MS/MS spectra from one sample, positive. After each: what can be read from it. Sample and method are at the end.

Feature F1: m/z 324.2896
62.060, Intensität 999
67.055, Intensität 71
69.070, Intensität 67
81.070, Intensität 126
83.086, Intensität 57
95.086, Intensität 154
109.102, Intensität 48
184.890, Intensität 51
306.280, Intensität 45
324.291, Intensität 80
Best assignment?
[M+H]+ of NAE 18:2, C20H37NO2. Estimated probability 0.92. Retention 5.9 min.
Peak assignments: 62.060: C2H8NO+; 67.055: C5H7+; 69.070: C5H9+; 81.070: C6H9+; 83.086: C6H11+; 95.086: C7H11+; 109.102: C8H13+; 306.280: C20H36NO+ (H2O lost); 324.291: precursor

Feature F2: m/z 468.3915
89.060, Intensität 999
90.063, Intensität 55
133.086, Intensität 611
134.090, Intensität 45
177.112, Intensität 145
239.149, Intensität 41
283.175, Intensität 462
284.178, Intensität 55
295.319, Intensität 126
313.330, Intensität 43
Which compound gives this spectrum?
Likely formula C24H50O7 ([M+NH4]+, ion C24H54NO7+). Class: Organooxygen compounds. Estimated probability 0.90. Retention 5.9 min.
Peak assignments: 239.149: C10H23O6+; 283.175: C12H27O7+
Ranked candidates for C24H50O7 [M+NH4]+: Hexaethylene glycol monododecyl ether, CCCCCCCCCCCCOCCOCCOCCOCCOCCOCCO 15%; CCCCCCCCCCC(C)OCCOCCOCCOCCOCCOCCO (in silico) 5%; CCCCCCCC(CCCC)OCCOCCOCCOCCOCCOCCO 4%; other 76%

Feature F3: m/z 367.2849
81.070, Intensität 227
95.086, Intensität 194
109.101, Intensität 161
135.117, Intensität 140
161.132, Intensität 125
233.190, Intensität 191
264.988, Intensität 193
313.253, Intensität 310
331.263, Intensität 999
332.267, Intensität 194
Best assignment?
The ion is C22H39O4+. Estimated probability 0.99. Retention 5.9 min.
Peak assignments: 81.070: C6H9+; 95.086: C7H11+; 109.101: C8H13+; 135.117: C10H15+; 161.132: C12H17+; 233.190: C16H25O+; 313.253: C22H33O+ (3 H2O lost); 331.263: C22H35O2+ (2 H2O lost)

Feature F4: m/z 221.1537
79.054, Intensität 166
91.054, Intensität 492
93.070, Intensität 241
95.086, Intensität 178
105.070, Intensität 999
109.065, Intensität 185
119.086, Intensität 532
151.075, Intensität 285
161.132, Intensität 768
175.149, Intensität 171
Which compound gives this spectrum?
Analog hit: Dihydrojasmonic Acid | CCCCCC1C(=O)CCC1CC(=O)O | [M+H-H2O]+ | delta +26.0157 | +C2H2. That gives C14H21O2+. Most simply C2H2 more (two carbons and a double bond), position undetermined. Treat the relationship as a lead only. Retention 5.9 min.
Peak assignments: 79.054: C6H7+; 91.054: C7H7+; 93.070: C7H9+; 95.086: C7H11+; 105.070: C8H9+; 109.065: C7H9O+; 119.086: C9H11+; 151.075: C9H11O2+ (C5H10 lost); 161.132: C12H17+ (C2H4O2 lost); 175.149: C13H19+ (CH2O2 lost)

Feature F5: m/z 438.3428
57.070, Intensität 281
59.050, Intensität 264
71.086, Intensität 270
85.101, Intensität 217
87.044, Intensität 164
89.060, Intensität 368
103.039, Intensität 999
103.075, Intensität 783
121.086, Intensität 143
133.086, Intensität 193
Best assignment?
Likely formula C22H44O7 ([M+NH4]+, ion C22H48NO7+). Estimated probability 0.98. Retention 6.0 min.
Peak assignments: 57.070: C4H9+; 59.050: C3H7O+; 71.086: C5H11+; 85.101: C6H13+; 87.044: C4H7O2+; 89.060: C4H9O2+; 103.039: C4H7O3+; 103.075: C5H11O2+; 121.086: C5H13O3+; 133.086: C6H13O3+
Ranked candidates for C22H44O7 [M+NH4]+: 3,6,9,12,15-Pentaoxaheptacosanoicacid, CCCCCCCCCCCCOCCOCCOCCOCCOCC(=O)O 49%; other 51%

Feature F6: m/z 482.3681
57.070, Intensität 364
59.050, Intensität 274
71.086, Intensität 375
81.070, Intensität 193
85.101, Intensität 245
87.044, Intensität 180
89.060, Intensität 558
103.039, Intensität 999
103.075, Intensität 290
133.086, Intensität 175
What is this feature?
Likely formula C24H48O8 ([M+NH4]+, ion C24H52NO8+). Estimated probability 0.93. Retention 6.0 min.
Peak assignments: 57.070: C4H9+; 59.050: C3H7O+; 71.086: C5H11+; 81.070: C6H9+; 85.101: C6H13+; 87.044: C4H7O2+; 89.060: C4H9O2+; 103.039: C4H7O3+; 103.075: C5H11O2+; 133.086: C6H13O3+
Ranked candidates for C24H48O8 [M+NH4]+: 3,6,9,12,15,18-Hexaoxatriacontanoic acid, CCCCCCCCCCCCOCCOCCOCCOCCOCCOCC(=O)O 24%; CCCCCCCCOCCOCCOCCOCCOCCOCC(=O)OC(C)(C)C 7%; other 69%

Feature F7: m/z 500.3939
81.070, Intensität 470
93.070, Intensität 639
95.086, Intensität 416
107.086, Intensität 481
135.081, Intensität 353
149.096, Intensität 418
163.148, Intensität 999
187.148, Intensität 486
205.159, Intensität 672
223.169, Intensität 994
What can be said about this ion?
Likely formula C28H50O6 ([M+NH4]+, ion C28H54NO6+). Estimated probability 0.99. Retention 6.0 min.
Peak assignments: 81.070: C6H9+; 93.070: C7H9+; 95.086: C7H11+; 107.086: C8H11+; 135.081: C9H11O+; 149.096: C10H13O+; 163.148: C12H19+; 187.148: C14H19+; 205.159: C14H21O+; 223.169: C14H23O2+

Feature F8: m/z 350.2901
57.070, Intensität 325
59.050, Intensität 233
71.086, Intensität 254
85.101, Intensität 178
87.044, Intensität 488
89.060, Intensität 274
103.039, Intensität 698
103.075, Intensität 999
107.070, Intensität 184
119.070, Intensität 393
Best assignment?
Likely formula C18H36O5 ([M+NH4]+, ion C18H40NO5+). Estimated probability 0.94. Retention 6.0 min.
Peak assignments: 57.070: C4H9+; 59.050: C3H7O+; 71.086: C5H11+; 85.101: C6H13+; 87.044: C4H7O2+; 103.039: C4H7O3+; 103.075: C5H11O2+; 107.070: C4H11O3+; 119.070: C5H11O3+

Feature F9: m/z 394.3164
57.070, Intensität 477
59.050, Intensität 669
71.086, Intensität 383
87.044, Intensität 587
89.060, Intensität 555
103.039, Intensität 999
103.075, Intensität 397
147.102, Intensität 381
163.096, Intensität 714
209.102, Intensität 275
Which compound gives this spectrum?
Likely formula C20H40O6 ([M+NH4]+, ion C20H44NO6+). Estimated probability 0.96. Retention 6.0 min.
Peak assignments: 57.070: C4H9+; 59.050: C3H7O+; 71.086: C5H11+; 87.044: C4H7O2+; 89.060: C4H9O2+; 103.039: C4H7O3+; 103.075: C5H11O2+; 147.102: C7H15O3+; 163.096: C7H15O4+; 209.102: C8H17O6+
Ranked candidates for C20H40O6 [M+NH4]+: 2-[2-[2-(2-dodecoxyethoxy)ethoxy]ethoxy]acetic acid, CCCCCCCCCCCCOCCOCCOCCOCC(=O)O 44%; other 56%

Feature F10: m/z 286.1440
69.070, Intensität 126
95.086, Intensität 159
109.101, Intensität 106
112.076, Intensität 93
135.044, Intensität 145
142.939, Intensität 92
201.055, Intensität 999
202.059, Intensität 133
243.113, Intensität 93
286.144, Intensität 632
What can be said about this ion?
The ion is C17H20NO3+. Class: Benzodioxoles. Estimated probability 0.99. Retention 6.1 min.
Peak assignments: 69.070: C5H9+; 95.086: C7H11+; 109.101: C8H13+; 112.076: C6H10NO+; 135.044: C8H7O2+; 201.055: C12H9O3+ (C5H11N lost); 286.144: precursor

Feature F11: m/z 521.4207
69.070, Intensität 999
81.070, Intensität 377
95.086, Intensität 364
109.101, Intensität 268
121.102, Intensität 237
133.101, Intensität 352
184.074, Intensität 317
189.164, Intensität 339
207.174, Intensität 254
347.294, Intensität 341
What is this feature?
Formula C32H56O5 ([M+H]+), rings plus double bonds: 5. No structure assigned. Retention 6.1 min.
Peak assignments: 69.070: C5H9+; 81.070: C6H9+; 95.086: C7H11+; 109.101: C8H13+; 121.102: C9H13+; 133.101: C10H13+; 184.074: C9H12O4+•; 189.164: C14H21+; 207.174: C14H23O+; 347.294: C23H39O2+

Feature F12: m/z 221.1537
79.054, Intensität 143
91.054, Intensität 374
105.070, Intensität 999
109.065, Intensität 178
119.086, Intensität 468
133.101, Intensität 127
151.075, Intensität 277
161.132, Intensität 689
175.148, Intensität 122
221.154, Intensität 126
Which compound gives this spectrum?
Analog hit: Dihydrojasmonic Acid | CCCCCC1C(=O)CCC1CC(=O)O | [M+H-H2O]+ | delta +26.0157 | +C2H2. That gives C14H21O2+. Most simply C2H2 more (two carbons and a double bond), position undetermined. The formula is firmer than the structure. Retention 6.3 min.
Peak assignments: 79.054: C6H7+; 91.054: C7H7+; 105.070: C8H9+; 109.065: C7H9O+; 119.086: C9H11+; 133.101: C10H13+ (C4H8O2 lost); 151.075: C9H11O2+ (C5H10 lost); 161.132: C12H17+ (C2H4O2 lost); 175.148: C13H19+ (CH2O2 lost); 221.154: precursor

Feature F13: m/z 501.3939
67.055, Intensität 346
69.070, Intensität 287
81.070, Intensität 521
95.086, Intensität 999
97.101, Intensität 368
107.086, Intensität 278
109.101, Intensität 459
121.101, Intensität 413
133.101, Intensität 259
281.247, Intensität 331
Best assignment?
Best ion formula, uncertain: C32H53O4+. Estimated probability 0.69. Retention 6.3 min.
Peak assignments: 67.055: C5H7+; 69.070: C5H9+; 81.070: C6H9+; 95.086: C7H11+; 97.101: C7H13+; 107.086: C8H11+; 109.101: C8H13+; 121.101: C9H13+; 133.101: C10H13+; 281.247: C18H33O2+

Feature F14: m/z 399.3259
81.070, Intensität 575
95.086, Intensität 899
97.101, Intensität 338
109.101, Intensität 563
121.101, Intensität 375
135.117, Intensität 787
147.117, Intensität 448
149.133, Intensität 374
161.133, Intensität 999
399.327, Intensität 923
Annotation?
The ion is C27H43O2+. Class: Steroids and steroid derivatives. Estimated probability 1.00. Retention 6.4 min.
Peak assignments: 81.070: C6H9+; 95.086: C7H11+; 97.101: C7H13+; 109.101: C8H13+; 121.101: C9H13+; 135.117: C10H15+; 147.117: C11H15+; 149.133: C11H17+; 161.133: C12H17+; 399.327: precursor

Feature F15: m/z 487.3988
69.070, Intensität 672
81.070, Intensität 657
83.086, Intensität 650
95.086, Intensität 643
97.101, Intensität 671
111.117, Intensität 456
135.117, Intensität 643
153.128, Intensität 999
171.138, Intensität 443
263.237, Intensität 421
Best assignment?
Likely formula C28H54O6 ([M+H]+, ion C28H55O6+). Class: Fatty Acyls. Estimated probability 0.98. Retention 6.5 min.
Peak assignments: 69.070: C5H9+; 81.070: C6H9+; 83.086: C6H11+; 95.086: C7H11+; 97.101: C7H13+; 111.117: C8H15+; 135.117: C10H15+; 153.128: C10H17O+; 171.138: C10H19O2+; 263.237: C18H31O+
Ranked candidates for C28H54O6 [M+H]+: CCCCCCCCC(O)C(CCCCCCCC(=O)O)OC(=O)CC(C)CCCC(C)(C)O 14%; CCCCCCCCC(OC(=O)CC(C)CCCC(C)(C)O)C(O)CCCCCCCC(=O)O 8%; other 78%

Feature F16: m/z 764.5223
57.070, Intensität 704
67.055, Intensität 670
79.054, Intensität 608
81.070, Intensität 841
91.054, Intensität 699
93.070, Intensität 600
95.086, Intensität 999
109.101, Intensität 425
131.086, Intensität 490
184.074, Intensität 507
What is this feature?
The ion is C43H75NO8P+. Class: Glycerophospholipids. Estimated probability 1.00. Retention 6.5 min.
Peak assignments: 57.070: C4H9+; 67.055: C5H7+; 79.054: C6H7+; 81.070: C6H9+; 91.054: C7H7+; 93.070: C7H9+; 95.086: C7H11+; 109.101: C8H13+; 131.086: C10H11+; 184.074: C5H15NO4P+

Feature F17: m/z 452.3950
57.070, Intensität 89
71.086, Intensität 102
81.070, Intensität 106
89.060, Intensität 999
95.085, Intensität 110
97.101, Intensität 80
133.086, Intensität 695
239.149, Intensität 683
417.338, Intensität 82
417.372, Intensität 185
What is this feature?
Likely formula C24H50O6 ([M+NH4]+, ion C24H54NO6+). Class: Organooxygen compounds. Estimated probability 0.91. Retention 6.5 min.
Peak assignments: 57.070: C4H9+; 71.086: C5H11+; 81.070: C6H9+; 95.085: C7H11+; 97.101: C7H13+; 239.149: C10H23O6+
Ranked candidates for C24H50O6 [M+NH4]+: CCCCCCCCCCCCCCOCCOCCOCCOCCOCCO 30%; CCCCCCCCCCCCC(C)OCCOCCOCCOCCOCCO (in silico) 6%; CCCCCCCCCCCC(CC)OCCOCCOCCOCCOCCO (in silico) 3%; other 61%

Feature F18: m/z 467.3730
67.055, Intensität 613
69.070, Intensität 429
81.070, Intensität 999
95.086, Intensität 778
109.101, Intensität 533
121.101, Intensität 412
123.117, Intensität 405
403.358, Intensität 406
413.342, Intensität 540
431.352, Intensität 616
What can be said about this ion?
The ion is C28H51O5+. Estimated probability 0.99. Retention 6.6 min.
Peak assignments: 67.055: C5H7+; 69.070: C5H9+; 81.070: C6H9+; 95.086: C7H11+; 109.101: C8H13+; 121.101: C9H13+; 123.117: C9H15+; 403.358: C27H47O2+ (CH2O2 + H2O lost); 413.342: C28H45O2+ (3 H2O lost); 431.352: C28H47O3+ (2 H2O lost)

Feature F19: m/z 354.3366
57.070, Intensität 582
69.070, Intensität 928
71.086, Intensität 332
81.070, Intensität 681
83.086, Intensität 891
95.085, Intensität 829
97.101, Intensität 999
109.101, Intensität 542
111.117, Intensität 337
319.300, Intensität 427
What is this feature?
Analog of FA 22:1 amide; mass difference +15.9949, +O. Ion C22H44NO2+, neutral C22H43NO2. Treat the relationship as a lead only. Retention 6.7 min.
Peak assignments: 57.070: C4H9+; 69.070: C5H9+; 71.086: C5H11+; 81.070: C6H9+; 83.086: C6H11+; 95.085: C7H11+; 97.101: C7H13+; 109.101: C8H13+; 111.117: C8H15+; 319.300: C22H39O+ (H2O + NH3 lost)

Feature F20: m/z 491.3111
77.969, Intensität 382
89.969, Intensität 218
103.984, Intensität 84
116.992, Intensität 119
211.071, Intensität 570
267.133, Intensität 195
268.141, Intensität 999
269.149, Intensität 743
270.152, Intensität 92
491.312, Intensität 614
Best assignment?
Unassigned. Retention 6.8 min.

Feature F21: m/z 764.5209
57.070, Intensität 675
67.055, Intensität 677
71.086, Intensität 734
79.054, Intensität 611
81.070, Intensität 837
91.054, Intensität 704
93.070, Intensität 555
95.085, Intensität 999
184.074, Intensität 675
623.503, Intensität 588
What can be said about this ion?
The ion is C43H75NO8P+. Class: Glycerophospholipids. Estimated probability 1.00. Retention 6.9 min.
Peak assignments: 57.070: C4H9+; 67.055: C5H7+; 71.086: C5H11+; 79.054: C6H7+; 81.070: C6H9+; 91.054: C7H7+; 93.070: C7H9+; 95.085: C7H11+; 184.074: C5H15NO4P+; 623.503: C41H67O4+

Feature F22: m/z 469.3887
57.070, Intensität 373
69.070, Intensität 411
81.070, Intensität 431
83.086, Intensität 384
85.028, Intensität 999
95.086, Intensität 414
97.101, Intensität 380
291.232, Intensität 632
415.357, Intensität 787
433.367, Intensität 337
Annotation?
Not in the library, but it fragments like MG 24:1 offset by +27.9949 = +CO. Ion C28H53O5+, neutral C28H52O5. The formula is firmer than the structure. Retention 6.9 min.
Peak assignments: 57.070: C4H9+; 69.070: C5H9+; 81.070: C6H9+; 83.086: C6H11+; 85.028: C4H5O2+; 95.086: C7H11+; 97.101: C7H13+

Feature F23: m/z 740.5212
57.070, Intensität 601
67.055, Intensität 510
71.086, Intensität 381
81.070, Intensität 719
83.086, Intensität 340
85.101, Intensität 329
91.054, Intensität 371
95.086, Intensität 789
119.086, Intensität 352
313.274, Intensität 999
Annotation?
The ion is C41H75NO8P+. Class: Glycerophospholipids. Estimated probability 1.00. Retention 6.9 min.
Peak assignments: 57.070: C4H9+; 67.055: C5H7+; 71.086: C5H11+; 81.070: C6H9+; 83.086: C6H11+; 85.101: C6H13+; 91.054: C7H7+; 95.086: C7H11+; 119.086: C9H11+; 313.274: C19H37O3+

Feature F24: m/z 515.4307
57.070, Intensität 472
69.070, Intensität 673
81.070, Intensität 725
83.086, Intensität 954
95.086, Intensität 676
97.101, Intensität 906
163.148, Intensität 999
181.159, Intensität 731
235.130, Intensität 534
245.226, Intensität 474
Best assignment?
Best ion formula, uncertain: C30H59O6+. Estimated probability 0.65. Retention 6.9 min.
Peak assignments: 57.070: C4H9+; 69.070: C5H9+; 81.070: C6H9+; 83.086: C6H11+; 95.086: C7H11+; 97.101: C7H13+; 163.148: C12H19+; 181.159: C12H21O+; 245.226: C18H29+

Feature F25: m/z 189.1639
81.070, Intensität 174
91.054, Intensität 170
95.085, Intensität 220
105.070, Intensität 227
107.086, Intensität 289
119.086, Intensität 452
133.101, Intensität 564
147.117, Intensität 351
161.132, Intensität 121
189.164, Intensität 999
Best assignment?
The ion is C14H21+. Estimated probability 1.00. Retention 6.9 min.
Peak assignments: 81.070: C6H9+; 91.054: C7H7+ (C7H14 lost); 95.085: C7H11+ (C7H10 lost); 105.070: C8H9+ (C6H12 lost); 107.086: C8H11+ (C6H10 lost); 119.086: C9H11+ (C5H10 lost); 133.101: C10H13+ (C4H8 lost); 147.117: C11H15+ (C3H6 lost); 161.132: C12H17+ (C2H4 lost); 189.164: precursor

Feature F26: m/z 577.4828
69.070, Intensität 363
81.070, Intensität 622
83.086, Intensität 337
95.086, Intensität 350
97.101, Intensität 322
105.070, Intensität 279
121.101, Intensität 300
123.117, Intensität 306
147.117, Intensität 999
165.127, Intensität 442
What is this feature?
Level 4: C36H65O5+. Retention 7.0 min.
Peak assignments: 69.070: C5H9+; 81.070: C6H9+; 83.086: C6H11+; 95.086: C7H11+; 97.101: C7H13+; 105.070: C8H9+; 121.101: C9H13+; 123.117: C9H15+; 147.117: C11H15+; 165.127: C11H17O+

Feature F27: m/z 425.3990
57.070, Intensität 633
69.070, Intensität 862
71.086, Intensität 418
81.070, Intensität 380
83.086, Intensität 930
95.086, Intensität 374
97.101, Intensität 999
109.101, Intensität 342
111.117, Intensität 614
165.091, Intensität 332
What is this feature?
Likely formula C27H52O3 ([M+H]+, ion C27H53O3+). Estimated probability 0.77. Retention 7.0 min.
Peak assignments: 57.070: C4H9+; 69.070: C5H9+; 71.086: C5H11+; 81.070: C6H9+; 83.086: C6H11+; 95.086: C7H11+; 97.101: C7H13+; 109.101: C8H13+; 111.117: C8H15+

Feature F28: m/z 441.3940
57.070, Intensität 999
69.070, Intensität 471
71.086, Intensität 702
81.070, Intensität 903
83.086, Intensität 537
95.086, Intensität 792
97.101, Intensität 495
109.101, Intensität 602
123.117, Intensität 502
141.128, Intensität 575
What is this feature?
Likely formula C27H52O4 ([M+H]+, ion C27H53O4+). Class: Fatty Acyls. Estimated probability 0.92. Retention 7.0 min.
Peak assignments: 57.070: C4H9+; 69.070: C5H9+; 71.086: C5H11+; 81.070: C6H9+; 83.086: C6H11+; 95.086: C7H11+; 97.101: C7H13+; 109.101: C8H13+; 123.117: C9H15+; 141.128: C9H17O+

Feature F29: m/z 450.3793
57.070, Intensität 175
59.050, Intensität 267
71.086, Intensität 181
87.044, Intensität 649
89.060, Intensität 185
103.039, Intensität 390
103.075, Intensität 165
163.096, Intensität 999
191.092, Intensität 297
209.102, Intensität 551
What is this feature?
Likely formula C24H48O6 ([M+NH4]+, ion C24H52NO6+). Estimated probability 0.96. Retention 7.1 min.
Peak assignments: 57.070: C4H9+; 59.050: C3H7O+; 71.086: C5H11+; 87.044: C4H7O2+; 103.039: C4H7O3+; 103.075: C5H11O2+; 163.096: C7H15O4+; 191.092: C8H15O5+; 209.102: C8H17O6+
Ranked candidates for C24H48O6 [M+NH4]+: 2-[2-[2-(2-hexadecoxyethoxy)ethoxy]ethoxy]acetic acid, CCCCCCCCCCCCCCCCOCCOCCOCCOCC(=O)O 28%; CCCCCCCCCCCCCCCCOC(=O)COCCOCCOCCO (in silico) 4%; other 68%

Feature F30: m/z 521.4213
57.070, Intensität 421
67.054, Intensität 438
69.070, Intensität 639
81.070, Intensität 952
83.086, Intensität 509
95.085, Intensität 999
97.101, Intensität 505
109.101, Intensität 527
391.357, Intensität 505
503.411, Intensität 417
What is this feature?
Formula C32H56O5 ([M+H]+), rings plus double bonds: 5. No structure assigned. Retention 7.2 min.
Peak assignments: 57.070: C4H9+; 67.054: C5H7+; 69.070: C5H9+; 81.070: C6H9+; 83.086: C6H11+; 95.085: C7H11+; 97.101: C7H13+; 109.101: C8H13+; 391.357: C26H47O2+; 503.411: C32H55O4+ (H2O lost)

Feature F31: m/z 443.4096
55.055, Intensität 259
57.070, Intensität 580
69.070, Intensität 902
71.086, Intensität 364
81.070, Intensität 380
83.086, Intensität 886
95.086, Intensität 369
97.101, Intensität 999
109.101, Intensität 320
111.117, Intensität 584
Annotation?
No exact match. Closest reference: MG 24:1 ([M+H]+ 441.3938), shifted by +2.0157 (+H2). That gives C27H54O4 ([M+H]+). Probably two more hydrogens (a reduced form); the site is not known. The formula is firmer than the structure. Retention 7.2 min.
Peak assignments: 55.055: C4H7+; 57.070: C4H9+; 69.070: C5H9+; 71.086: C5H11+; 81.070: C6H9+; 83.086: C6H11+; 95.086: C7H11+; 97.101: C7H13+; 109.101: C8H13+; 111.117: C8H15+

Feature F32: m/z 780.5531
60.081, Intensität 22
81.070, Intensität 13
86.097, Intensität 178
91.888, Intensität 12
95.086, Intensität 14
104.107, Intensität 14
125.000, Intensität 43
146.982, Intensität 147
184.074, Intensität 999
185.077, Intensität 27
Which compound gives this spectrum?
Likely formula C44H78NO8P ([M+H]+, ion C44H79NO8P+). Class: Glycerophospholipids. Estimated probability 0.98. Retention 7.2 min.
Peak assignments: 86.097: C5H12N+; 125.000: C2H6O4P+; 184.074: C5H15NO4P+

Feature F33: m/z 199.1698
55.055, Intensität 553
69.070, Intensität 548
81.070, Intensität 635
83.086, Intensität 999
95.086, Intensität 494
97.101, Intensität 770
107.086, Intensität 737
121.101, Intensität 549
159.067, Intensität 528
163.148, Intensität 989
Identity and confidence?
The ion is C12H23O2+. Estimated probability 1.00. Retention 7.3 min.
Peak assignments: 55.055: C4H7+; 69.070: C5H9+; 81.070: C6H9+; 83.086: C6H11+; 95.086: C7H11+; 97.101: C7H13+; 107.086: C8H11+ (C4H12O2 lost); 121.101: C9H13+ (C3H10O2 lost); 163.148: C12H19+ (2 H2O lost)

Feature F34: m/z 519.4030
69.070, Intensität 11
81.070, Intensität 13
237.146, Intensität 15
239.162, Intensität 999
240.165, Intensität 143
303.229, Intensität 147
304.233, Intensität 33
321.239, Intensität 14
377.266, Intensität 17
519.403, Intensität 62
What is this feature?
Not annotated. Retention 7.3 min.

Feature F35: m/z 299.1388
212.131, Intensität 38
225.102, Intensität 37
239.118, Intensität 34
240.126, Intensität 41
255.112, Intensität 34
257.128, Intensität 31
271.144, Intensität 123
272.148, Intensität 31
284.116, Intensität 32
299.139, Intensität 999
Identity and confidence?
The ion is C17H19N2O3+. Estimated probability 0.99. Retention 7.3 min.
Peak assignments: 212.131: C14H16N2+•; 225.102: C14H13N2O+ (C3H6O2 lost); 239.118: C15H15N2O+ (C2H4O2 lost); 240.126: C15H16N2O+•; 255.112: C15H15N2O2+ (C2H4O lost); 257.128: C15H17N2O2+ (C2H2O lost); 271.144: C16H19N2O2+ (CO lost); 284.116: C16H16N2O3+•; 299.139: precursor

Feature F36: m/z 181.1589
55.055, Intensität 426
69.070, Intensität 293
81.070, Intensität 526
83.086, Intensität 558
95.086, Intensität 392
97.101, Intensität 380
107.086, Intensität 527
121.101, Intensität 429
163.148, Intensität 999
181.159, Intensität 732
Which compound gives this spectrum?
The ion is C12H21O+. Estimated probability 1.00. Retention 7.4 min.
Peak assignments: 55.055: C4H7+; 69.070: C5H9+; 81.070: C6H9+; 83.086: C6H11+ (C6H10O lost); 95.086: C7H11+ (C5H10O lost); 97.101: C7H13+ (C5H8O lost); 107.086: C8H11+ (C4H10O lost); 121.101: C9H13+ (C3H8O lost); 163.148: C12H19+ (H2O lost); 181.159: precursor

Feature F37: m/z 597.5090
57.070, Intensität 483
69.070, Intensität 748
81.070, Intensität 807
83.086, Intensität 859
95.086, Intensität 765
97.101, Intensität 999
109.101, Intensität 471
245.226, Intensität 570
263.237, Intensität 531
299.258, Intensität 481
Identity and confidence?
The ion is C36H69O6+. Estimated probability 0.99. Retention 7.5 min.
Peak assignments: 57.070: C4H9+; 69.070: C5H9+; 81.070: C6H9+; 83.086: C6H11+; 95.086: C7H11+; 97.101: C7H13+; 109.101: C8H13+; 245.226: C18H29+; 263.237: C18H31O+; 299.258: C18H35O3+

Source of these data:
Organism: Homo sapiens
MS platform: Q Exactive
Study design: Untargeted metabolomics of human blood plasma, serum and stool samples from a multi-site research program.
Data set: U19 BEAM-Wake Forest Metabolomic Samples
Tags: Serum, Plasma, Fecal
